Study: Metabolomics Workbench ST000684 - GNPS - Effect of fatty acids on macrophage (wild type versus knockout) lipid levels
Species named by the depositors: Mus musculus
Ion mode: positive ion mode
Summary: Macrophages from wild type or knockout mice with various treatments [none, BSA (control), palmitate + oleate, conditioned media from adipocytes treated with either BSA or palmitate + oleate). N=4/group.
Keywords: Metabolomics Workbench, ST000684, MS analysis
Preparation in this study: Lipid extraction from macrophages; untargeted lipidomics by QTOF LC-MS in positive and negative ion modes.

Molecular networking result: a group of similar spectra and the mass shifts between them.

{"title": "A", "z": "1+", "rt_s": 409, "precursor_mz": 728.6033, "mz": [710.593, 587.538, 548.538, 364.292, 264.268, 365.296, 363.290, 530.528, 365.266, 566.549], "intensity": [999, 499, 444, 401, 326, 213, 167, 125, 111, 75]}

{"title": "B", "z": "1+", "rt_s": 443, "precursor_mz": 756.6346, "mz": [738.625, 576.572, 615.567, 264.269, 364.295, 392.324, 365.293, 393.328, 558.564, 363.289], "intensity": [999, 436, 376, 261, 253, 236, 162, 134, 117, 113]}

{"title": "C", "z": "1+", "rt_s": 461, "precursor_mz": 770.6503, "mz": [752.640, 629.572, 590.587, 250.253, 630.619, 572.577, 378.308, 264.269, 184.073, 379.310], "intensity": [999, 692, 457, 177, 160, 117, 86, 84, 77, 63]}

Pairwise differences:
B to C: +14.016, +CH2
A to B: +28.031, +C2H4

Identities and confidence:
C: C45H88NO8+; most likely C45H87NO8 as [M+H]+. No structure assigned. (p = 0.93)
B: Lipid HexCer 38:1;O2 (C44H85NO8, [M+H]+); chains and positions are not fixed. (p = 0.97)
A: Fragments are those of a hexosylceramide. Mass fits HexCer 18:1;O2/18:0, C42H81NO8, as [M+H]+.
